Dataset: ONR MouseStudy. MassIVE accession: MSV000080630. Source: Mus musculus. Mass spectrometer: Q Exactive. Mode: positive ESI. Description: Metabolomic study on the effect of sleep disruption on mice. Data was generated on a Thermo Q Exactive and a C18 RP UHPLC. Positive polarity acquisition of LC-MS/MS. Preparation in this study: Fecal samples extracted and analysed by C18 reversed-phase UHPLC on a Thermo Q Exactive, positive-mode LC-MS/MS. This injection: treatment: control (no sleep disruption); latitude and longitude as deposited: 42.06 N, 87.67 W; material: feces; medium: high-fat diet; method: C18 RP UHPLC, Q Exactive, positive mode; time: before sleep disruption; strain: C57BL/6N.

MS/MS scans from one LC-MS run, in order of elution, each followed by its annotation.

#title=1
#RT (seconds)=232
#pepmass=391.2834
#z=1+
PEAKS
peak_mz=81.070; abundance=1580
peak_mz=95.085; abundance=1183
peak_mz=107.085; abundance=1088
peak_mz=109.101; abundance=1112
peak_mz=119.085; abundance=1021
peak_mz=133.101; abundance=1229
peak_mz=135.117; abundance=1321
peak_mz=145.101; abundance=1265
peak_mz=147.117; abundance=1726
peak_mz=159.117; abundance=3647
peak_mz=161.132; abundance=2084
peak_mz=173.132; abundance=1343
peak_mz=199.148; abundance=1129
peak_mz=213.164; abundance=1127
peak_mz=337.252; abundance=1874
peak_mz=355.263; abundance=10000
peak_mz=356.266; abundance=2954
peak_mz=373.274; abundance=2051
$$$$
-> Ion C24H39O4+, likely [M+H]+ of C24H38O4; structure open. Estimated probability 0.81.
Candidates for C24H38O4 [M+H]+, with the chance of each: 3beta,6beta-Dihydroxychol-4-en-24-oic Acid, CC(CCC(=O)O)C1CCC2C3CC(O)C4=CC(O)CCC4(C)C3CCC12C 0.06; 3beta,7beta-Dihydroxychol-5-en-24-oic Acid, CC(CCC(=O)O)C1CCC2C3C(O)C=C4CC(O)CCC4(C)C3CCC12C 0.06; something else 0.88

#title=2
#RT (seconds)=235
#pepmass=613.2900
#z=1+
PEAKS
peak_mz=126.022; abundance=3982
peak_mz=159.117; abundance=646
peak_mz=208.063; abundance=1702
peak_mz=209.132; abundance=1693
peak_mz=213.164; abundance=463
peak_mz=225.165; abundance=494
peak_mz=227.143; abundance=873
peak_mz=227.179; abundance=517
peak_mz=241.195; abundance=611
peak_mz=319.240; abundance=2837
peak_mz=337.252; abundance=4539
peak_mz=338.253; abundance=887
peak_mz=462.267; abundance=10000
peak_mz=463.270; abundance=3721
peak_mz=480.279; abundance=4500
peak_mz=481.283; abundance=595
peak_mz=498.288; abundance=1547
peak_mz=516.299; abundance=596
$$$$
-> Unassigned.

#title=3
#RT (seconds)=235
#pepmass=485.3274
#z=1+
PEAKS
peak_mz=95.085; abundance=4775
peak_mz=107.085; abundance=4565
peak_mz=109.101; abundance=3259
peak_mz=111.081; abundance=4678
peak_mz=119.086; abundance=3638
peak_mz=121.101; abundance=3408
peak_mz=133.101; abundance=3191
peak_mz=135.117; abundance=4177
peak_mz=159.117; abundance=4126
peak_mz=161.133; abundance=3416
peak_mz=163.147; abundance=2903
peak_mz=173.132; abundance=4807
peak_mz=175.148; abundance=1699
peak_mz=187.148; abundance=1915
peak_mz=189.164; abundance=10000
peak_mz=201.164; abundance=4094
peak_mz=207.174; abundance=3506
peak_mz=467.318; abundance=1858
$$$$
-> Composition C30H45O5+; not identified further. Class: Prenol lipids. Estimated probability 1.00.

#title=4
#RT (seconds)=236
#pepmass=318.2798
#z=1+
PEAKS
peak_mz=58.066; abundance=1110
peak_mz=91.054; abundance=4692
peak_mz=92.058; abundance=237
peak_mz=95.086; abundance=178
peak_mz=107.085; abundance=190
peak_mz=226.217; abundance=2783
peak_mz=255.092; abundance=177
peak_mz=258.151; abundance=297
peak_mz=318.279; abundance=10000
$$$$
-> Ion C21H36NO+, likely [M]+ of C21H36NO; structure open. Class: Benzene and substituted derivatives. Estimated probability 0.94.
Candidates for C21H36NO [M]+, with the chance of each: CC(=O)CCCCCCCCCC[N+](C)(C)Cc1ccccc1 (in silico) 0.23; something else 0.77

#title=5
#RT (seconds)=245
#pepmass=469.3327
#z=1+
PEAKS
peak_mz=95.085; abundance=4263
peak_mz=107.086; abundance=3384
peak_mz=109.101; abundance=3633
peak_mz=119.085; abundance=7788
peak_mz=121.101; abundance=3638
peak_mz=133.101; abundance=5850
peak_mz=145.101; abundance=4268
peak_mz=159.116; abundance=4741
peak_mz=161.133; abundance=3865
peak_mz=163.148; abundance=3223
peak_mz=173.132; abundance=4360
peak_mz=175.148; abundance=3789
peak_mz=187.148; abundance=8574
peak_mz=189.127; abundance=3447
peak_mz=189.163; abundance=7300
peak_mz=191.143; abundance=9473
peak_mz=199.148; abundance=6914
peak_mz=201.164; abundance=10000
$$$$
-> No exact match. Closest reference: Asiatic Acid, CC1CCC2(C(=O)O)CCC3(C)C(=CCC4C5(C)CC(O)C(O)C(C)(CO)C5CCC43C)C2C1C ([M+H-H2O]+ 471.3469), shifted by -2.0157 (-H2). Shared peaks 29, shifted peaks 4. Ion formula C30H45O4+. The link is tentative.

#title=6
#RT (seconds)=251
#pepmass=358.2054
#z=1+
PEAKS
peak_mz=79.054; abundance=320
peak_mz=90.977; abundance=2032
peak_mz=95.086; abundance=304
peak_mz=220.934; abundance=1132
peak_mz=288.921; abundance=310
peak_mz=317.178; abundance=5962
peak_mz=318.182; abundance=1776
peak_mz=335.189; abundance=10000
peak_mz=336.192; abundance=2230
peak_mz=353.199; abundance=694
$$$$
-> Not annotated.

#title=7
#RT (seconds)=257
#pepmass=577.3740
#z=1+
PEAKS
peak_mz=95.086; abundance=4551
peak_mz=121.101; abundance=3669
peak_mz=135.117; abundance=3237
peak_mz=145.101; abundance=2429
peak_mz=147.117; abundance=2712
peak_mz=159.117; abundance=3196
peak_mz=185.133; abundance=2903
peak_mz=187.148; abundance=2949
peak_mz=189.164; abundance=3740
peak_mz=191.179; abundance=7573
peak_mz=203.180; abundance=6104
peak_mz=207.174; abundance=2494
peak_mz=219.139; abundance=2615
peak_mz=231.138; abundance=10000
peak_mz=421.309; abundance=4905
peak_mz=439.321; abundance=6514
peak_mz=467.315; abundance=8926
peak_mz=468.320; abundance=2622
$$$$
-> Ion C33H53O8+, likely [M+H]+ of C33H52O8; structure open. Estimated probability 0.94.

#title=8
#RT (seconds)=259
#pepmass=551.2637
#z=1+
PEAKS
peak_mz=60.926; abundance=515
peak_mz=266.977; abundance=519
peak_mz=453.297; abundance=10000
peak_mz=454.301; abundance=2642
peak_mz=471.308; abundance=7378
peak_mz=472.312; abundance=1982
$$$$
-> Ion C27H44NaO8S+, likely [M+Na]+ of C27H44O8S; structure open. Class: Steroids and steroid derivatives. Estimated probability 0.92.

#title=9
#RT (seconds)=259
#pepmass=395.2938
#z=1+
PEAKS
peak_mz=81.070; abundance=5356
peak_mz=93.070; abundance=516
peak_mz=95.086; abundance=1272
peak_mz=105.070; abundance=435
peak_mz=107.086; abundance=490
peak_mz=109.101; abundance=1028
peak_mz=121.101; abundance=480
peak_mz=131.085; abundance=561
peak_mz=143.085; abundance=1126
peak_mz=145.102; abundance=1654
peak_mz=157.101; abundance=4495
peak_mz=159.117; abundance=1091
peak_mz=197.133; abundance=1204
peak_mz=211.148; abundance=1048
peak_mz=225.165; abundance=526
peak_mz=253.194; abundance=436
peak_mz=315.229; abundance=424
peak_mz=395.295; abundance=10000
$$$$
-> Composition C27H39O2+; not identified further. Class: Steroids and steroid derivatives. Estimated probability 1.00.

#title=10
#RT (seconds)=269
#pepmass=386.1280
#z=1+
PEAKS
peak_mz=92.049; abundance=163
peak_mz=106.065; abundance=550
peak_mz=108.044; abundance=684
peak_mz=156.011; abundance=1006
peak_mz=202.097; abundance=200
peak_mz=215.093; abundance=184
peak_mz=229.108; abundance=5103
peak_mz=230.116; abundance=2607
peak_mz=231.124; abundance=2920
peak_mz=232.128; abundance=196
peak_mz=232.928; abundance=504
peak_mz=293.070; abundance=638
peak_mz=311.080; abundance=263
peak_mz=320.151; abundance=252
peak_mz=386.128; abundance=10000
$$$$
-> Level 3: related to the [M+H]+ ion of Sulfapyrazole, Cc1cc(NS(=O)(=O)c2ccc(N)cc2)n(-c2ccccc2)n1, with +C2H3NO (+57.0215 Da). (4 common, 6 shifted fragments) That gives C18H19N5O3S ([M+H]+). Treat the relationship as a lead only.

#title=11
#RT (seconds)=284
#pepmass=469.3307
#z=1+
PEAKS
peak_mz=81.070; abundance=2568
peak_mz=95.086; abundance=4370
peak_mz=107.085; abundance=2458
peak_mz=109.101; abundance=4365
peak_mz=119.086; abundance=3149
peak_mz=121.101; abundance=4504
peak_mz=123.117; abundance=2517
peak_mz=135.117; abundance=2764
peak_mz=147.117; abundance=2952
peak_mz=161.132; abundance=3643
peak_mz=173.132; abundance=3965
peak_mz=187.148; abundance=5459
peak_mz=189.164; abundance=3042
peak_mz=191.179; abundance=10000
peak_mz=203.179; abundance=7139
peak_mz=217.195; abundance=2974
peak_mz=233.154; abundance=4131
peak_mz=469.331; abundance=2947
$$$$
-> Level 3: related to the [M+H-H2O]+ ion of 3-O-acetyl-11-hydroxy-beta-boswellic acid, CC(=O)OC1CCC2(C)C(CCC3(C)C2C(O)C=C2C4C(C)C(C)CCC4(C)CCC23C)C1(C)C(=O)O, with -C2H4 (-28.0313 Da). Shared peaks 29, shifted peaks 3. Ion formula C30H45O4+. The link is tentative.

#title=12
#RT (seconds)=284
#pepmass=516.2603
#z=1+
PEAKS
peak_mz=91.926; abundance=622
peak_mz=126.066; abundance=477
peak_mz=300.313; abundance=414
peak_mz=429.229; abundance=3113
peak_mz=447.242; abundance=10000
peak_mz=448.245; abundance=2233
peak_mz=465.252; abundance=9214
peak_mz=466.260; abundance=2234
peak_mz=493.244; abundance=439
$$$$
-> Not annotated.

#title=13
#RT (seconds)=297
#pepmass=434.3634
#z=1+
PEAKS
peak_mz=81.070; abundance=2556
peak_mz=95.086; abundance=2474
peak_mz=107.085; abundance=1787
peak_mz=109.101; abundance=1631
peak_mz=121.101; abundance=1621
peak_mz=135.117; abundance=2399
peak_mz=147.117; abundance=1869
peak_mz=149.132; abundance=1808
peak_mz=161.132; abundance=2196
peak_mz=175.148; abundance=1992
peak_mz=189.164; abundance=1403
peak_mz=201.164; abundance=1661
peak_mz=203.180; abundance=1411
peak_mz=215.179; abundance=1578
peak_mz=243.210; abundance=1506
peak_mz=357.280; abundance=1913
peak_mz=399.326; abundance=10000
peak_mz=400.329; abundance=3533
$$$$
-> Composition C27H48NO3+; not identified further. Estimated probability 1.00.
Candidates for C27H44O3 [M+NH4]+, with the chance of each: 3-hydroxy-5-cholestenoic acid, CC(CCCC(C)C1CCC2C3CC=C4CC(O)CCC4(C)C3CCC12C)C(=O)O 0.30; something else 0.70

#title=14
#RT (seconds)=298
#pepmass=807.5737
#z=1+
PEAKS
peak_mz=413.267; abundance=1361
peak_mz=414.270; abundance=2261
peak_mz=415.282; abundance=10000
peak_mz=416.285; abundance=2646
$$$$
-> Composition C48H80NaO8+; not identified further. Class: Steroids and steroid derivatives. Estimated probability 1.00.

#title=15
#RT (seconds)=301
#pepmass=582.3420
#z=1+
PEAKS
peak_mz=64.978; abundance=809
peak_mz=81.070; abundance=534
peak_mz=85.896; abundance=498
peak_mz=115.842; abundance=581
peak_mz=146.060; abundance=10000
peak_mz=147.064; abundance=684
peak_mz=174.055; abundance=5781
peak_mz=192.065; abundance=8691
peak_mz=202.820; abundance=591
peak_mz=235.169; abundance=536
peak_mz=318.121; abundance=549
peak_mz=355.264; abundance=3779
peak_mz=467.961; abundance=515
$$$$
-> Ion C34H48NO7+, likely [M+H]+ of C34H47NO7; structure open. Class: Steroids and steroid derivatives. Estimated probability 0.95.
Candidates for C34H47NO7 [M+H]+, with the chance of each: CC(CCC(=O)O)C1CCC2C3C(O)CC4CC(OC(=O)CC5C(=O)Nc6ccccc65)CCC4(C)C3CC(O)C12C (in silico) 0.17; something else 0.83

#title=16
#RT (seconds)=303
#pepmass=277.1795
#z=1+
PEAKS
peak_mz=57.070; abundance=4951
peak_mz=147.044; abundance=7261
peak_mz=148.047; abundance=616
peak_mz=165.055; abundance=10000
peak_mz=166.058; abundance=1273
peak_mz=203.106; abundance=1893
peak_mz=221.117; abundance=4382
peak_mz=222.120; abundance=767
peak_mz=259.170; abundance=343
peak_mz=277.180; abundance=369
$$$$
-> Composition C17H25O3+; not identified further. Class: Cinnamic acids and derivatives. Estimated probability 1.00.

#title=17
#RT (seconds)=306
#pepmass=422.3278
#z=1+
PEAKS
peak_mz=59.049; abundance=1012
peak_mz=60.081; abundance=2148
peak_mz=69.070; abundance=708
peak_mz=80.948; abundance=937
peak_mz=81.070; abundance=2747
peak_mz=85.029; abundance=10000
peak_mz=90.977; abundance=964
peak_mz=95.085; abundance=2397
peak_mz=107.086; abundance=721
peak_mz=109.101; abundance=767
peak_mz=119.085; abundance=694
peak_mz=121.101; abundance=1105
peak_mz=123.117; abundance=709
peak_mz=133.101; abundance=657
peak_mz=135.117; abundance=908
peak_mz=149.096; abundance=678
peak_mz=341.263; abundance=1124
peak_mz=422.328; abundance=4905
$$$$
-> Composition C25H44NO4+; not identified further. Estimated probability 1.00.

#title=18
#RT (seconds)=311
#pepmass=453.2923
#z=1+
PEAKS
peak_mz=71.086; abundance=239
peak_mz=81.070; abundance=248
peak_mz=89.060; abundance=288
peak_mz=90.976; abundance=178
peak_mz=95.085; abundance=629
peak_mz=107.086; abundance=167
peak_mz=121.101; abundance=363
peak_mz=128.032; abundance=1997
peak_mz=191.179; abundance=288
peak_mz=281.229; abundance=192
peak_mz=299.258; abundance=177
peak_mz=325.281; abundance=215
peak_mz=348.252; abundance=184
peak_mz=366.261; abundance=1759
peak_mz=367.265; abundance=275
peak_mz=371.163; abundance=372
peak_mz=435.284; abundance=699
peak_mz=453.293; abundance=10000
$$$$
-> Ion C22H42N2NaO6+, likely [M+Na]+ of C22H42N2O6; structure open. Class: Carboxylic acids and derivatives. This ion alone may not settle the call. Estimated probability 0.93.

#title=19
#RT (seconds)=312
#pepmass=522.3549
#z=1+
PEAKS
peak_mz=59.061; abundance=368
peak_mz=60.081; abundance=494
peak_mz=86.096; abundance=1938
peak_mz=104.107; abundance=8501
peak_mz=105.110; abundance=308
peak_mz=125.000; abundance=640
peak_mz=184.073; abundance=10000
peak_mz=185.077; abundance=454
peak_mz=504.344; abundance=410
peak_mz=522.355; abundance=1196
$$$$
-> Fragments are those of a lysophosphatidylcholine. Mass fits LPC 18:1, C26H52NO7P, as [M+H]+.

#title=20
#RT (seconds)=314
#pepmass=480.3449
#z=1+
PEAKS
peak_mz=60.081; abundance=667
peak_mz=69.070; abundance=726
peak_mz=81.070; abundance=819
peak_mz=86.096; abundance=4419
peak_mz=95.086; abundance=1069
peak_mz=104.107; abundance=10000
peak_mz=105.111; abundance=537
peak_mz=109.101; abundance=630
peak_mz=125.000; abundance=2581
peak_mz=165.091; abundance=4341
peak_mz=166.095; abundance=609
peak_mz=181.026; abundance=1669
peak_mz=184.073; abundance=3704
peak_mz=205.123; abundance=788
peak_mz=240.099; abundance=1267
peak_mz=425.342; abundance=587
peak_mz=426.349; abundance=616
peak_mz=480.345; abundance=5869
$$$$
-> Ion C24H51NO6P+, likely [M+H]+ of C24H50NO6P; structure open. Estimated probability 0.98.

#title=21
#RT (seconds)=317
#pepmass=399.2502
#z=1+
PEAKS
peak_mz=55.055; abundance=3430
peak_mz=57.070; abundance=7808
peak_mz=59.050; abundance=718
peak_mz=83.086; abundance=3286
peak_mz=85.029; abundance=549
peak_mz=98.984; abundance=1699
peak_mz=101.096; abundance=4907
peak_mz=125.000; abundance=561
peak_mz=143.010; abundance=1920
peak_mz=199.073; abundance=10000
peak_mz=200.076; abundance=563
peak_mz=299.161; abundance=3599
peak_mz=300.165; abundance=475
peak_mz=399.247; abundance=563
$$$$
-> Composition C18H40O7P+; not identified further. Class: Organic phosphoric acids and derivatives. Estimated probability 1.00.

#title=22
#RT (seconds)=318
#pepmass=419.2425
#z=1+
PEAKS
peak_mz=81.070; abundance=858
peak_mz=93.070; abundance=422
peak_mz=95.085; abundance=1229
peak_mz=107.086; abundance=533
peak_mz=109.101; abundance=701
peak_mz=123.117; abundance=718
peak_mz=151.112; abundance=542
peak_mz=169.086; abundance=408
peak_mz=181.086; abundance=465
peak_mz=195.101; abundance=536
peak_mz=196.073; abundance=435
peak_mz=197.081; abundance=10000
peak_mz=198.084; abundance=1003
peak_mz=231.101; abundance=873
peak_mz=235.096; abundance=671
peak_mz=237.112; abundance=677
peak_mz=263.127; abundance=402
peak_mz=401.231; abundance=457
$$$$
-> Composition C24H35O6+; not identified further. Class: Prenol lipids. Estimated probability 0.99.

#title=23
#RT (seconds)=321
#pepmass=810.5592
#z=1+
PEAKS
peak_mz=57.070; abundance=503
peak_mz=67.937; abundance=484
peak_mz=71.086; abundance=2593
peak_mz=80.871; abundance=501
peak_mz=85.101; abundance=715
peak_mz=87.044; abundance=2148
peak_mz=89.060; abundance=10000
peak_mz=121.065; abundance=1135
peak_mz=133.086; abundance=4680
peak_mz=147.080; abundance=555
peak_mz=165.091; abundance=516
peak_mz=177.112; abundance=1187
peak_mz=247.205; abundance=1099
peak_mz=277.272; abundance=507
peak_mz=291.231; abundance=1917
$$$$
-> Ion C41H80NO14+, likely [M+NH4]+ of C41H76O14; structure open. Estimated probability 0.93.
Candidates for C41H76O14 [M+NH4]+, with the chance of each: CCCCCCCCCc1ccc(OCCOCCOCCOCCOCCOCCOCCOCCOCCOCCOCCOCCOCCO)cc1 0.46; CCCCCCC(C)(C)c1ccc(OCCOCCOCCOCCOCCOCCOCCOCCOCCOCCOCCOCCOCCO)cc1 0.07; CCC(C)CCC(CC)c1ccc(OCCOCCOCCOCCOCCOCCOCCOCCOCCOCCOCCOCCOCCO)cc1 0.05; CCCCCC(C)(CC)c1ccc(OCCOCCOCCOCCOCCOCCOCCOCCOCCOCCOCCOCCOCCO)cc1 0.04; something else 0.38

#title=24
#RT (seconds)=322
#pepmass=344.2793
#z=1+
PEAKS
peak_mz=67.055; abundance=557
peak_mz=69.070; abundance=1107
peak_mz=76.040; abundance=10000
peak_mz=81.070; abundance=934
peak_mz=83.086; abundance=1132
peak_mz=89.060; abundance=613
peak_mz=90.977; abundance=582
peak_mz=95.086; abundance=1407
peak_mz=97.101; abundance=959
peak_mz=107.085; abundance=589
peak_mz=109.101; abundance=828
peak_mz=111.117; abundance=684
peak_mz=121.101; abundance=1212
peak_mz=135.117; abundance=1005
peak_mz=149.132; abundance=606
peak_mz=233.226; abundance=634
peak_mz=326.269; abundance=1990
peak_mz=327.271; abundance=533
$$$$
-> Composition C19H38NO4+; not identified further. Class: Carboxylic acids and derivatives. Estimated probability 1.00.

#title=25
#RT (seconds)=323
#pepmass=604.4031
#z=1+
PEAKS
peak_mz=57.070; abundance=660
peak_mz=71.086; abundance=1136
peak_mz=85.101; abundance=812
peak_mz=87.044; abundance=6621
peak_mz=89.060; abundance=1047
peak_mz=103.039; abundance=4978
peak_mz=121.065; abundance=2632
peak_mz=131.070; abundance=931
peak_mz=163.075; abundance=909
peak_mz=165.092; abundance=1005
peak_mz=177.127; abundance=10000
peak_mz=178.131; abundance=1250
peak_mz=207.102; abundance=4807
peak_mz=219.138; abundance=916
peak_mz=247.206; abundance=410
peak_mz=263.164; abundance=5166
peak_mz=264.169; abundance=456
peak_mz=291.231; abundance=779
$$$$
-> Ion C31H58NO10+, likely [M+NH4]+ of C31H54O10; structure open. Estimated probability 0.97.

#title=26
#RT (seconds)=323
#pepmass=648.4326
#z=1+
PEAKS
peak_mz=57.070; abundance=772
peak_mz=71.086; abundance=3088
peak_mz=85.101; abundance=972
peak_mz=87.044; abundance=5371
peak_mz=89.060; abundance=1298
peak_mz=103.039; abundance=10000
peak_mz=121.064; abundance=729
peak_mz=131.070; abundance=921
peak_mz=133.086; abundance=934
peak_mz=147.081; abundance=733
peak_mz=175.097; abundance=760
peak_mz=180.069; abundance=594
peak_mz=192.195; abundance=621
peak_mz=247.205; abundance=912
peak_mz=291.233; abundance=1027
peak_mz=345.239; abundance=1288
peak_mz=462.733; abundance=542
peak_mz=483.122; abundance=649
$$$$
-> Ion C33H62NO11+, likely [M+NH4]+ of C33H58O11; structure open. Estimated probability 0.95.
Candidates for C33H58O11 [M+NH4]+, with the chance of each: CCCCCCCCCc1ccc(OCCOCCOCCOCCOCCOCCOCCOCCOCC(=O)O)cc1 (in silico) 0.11; CCC(C)CCC(CC)c1ccc(OCCOCCOCCOCCOCCOCCOCCOCCOCC(=O)O)cc1 0.05; something else 0.84

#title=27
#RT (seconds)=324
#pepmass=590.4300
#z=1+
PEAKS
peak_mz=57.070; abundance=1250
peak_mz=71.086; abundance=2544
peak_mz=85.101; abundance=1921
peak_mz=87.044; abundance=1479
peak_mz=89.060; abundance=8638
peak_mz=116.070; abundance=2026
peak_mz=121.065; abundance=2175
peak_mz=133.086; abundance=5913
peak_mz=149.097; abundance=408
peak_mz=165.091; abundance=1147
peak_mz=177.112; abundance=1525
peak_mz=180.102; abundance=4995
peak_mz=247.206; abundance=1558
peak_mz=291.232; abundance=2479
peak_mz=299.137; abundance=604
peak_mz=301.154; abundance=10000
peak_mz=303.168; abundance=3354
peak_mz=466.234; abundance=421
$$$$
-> Composition C31H60NO9+; not identified further. Class: Phenol ethers. Estimated probability 0.93.

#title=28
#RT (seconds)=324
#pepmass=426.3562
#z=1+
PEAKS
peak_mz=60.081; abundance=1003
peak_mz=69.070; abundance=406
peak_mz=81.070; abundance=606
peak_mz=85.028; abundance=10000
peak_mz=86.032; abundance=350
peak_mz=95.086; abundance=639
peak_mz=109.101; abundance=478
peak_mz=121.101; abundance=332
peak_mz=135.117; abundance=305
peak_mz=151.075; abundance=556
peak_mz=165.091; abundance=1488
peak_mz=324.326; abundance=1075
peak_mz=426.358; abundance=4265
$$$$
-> CAR 18:1, C25H47NO4, [M+H]+; acylcarnitine by its class-specific fragments. Double-bond position and branching are not determined.

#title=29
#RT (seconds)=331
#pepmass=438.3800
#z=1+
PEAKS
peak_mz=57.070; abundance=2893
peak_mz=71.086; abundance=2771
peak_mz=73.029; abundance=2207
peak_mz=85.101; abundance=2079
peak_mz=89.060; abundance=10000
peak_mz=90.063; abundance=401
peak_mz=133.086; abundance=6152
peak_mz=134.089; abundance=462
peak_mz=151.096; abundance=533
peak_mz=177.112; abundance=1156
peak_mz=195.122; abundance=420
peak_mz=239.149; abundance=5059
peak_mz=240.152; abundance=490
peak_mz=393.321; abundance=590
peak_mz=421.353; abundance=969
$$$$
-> Ion C23H52NO6+, likely [M+NH4]+ of C23H48O6; structure open. Class: Organooxygen compounds. Estimated probability 0.97.
Candidates for C23H48O6 [M+NH4]+, with the chance of each: 2-[2-[2-[2-(2-tridecoxyethoxy)ethoxy]ethoxy]ethoxy]ethanol, CCCCCCCCCCCCCOCCOCCOCCOCCOCCO 0.30; something else 0.70
